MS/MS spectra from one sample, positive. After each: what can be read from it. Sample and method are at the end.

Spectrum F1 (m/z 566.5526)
208.208 9
236.236 3
252.266 10
264.269 100 C18H34N+
265.271 17
280.258 2
282.280 26 C18H36NO+
283.282 7
309.325 3
310.310 11 C20H40NO+
311.313 3
327.334 3
548.542 4 C36H70NO2+ (loss of H2O)
Interpretation: Lipid: Cer 18:1;O2/18:0 (C36H71NO3, [M+H]+). Elutes at 12.0 min.

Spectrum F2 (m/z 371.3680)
81.071 33
93.070 29 C7H9+
95.086 78 C7H11+
107.086 42 C8H11+
109.101 87 C8H13+
111.116 13 C8H15+
121.102 51 C9H13+
123.117 48 C9H15+
135.118 100 C10H15+
137.132 29 C10H17+
147.120 13
149.133 84 C11H17+
151.148 14 C11H19+
163.148 68 C12H19+
165.164 12 C12H21+
177.164 29 C13H21+
189.164 23 C14H21+
191.180 14 C14H23+
203.177 13
205.195 13 C15H25+
231.211 12 C17H27+
371.369 20 C27H47+ precursor
Interpretation: Composition C27H47+; not identified further. (p = 1.00). Elutes at 11.2 min.

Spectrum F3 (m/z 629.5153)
109.102 6 C8H13+
145.101 15 C11H13+
147.117 9 C11H15+
149.132 10 C11H17+
199.146 14
201.166 12
215.179 6 C16H23+
227.143 12 C16H19O+
227.182 5
229.159 5 C16H21O+
241.159 4 C17H21O+
243.178 4
245.154 23 C16H21O2+
246.161 4
297.223 4 C21H29O+
309.259 100 C23H33+
310.261 17
319.244 7 C24H31+
337.251 37 C24H33O+
338.253 11
355.263 74 C24H35O2+
356.267 24
Interpretation: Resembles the [M+H]+ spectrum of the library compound (CCCCCCCCCCCCOC(=O)CCC(C)C1CCC2C3CCC4CC(O)CCC4(C)C3CC(=O)C12C, m/z 559.4721); the precursor differs by +C4H6O. (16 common, 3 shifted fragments) Formula C40H68O5, [M+H]+. The formula is firmer than the structure. Elutes at 11.3 min.

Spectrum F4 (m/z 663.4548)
307.111 1
327.080 2
363.173 2
383.142 7 C22H24O4P+
384.143 2
439.204 34 C26H32O4P+
440.208 9
441.208 1
495.267 100 C30H40O4P+
496.271 31
497.274 5
551.330 59 C34H48O4P+
552.334 26
553.338 4
607.392 32 C38H56O4P+ (loss of C4H8)
608.394 15
609.397 4
663.456 10 C42H64O4P+ precursor
Interpretation: C42H63O4P, seen as [M+H]+. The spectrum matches Tris(2,4-di-tert-butylphenyl)phosphate, CC(C)(C)c1ccc(OP(=O)(Oc2ccc(C(C)(C)C)cc2C(C)(C)C)Oc2ccc(C(C)(C)C)cc2C(C)(C)C)c(C(C)(C)C)c1 (MSI level 2). Elutes at 11.7 min.

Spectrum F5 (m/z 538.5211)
107.086 5 C8H11+
196.206 9 C13H26N+
208.206 100 C14H26N+
209.208 17
226.215 17
236.239 8
252.272 7
264.269 90 C18H34N+
265.272 19
270.286 4
282.279 54 C18H36NO+
283.281 7
381.803 7
502.502 4
520.511 4 C34H66NO2+ (loss of H2O)
Interpretation: Lipid: Cer 34:1;O2 (C34H67NO3, [M+H]+). Sum composition; the individual chains are not resolved. Elutes at 11.3 min.

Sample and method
Organism: Homo sapiens
Instrument: maXis
Study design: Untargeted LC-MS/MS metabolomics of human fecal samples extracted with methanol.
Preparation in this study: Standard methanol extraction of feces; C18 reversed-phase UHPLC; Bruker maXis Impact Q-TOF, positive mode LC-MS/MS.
Material: feces
Method: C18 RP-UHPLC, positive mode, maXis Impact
Extract: methanol
Project: DDW fecal samples
Keywords: human, fecal
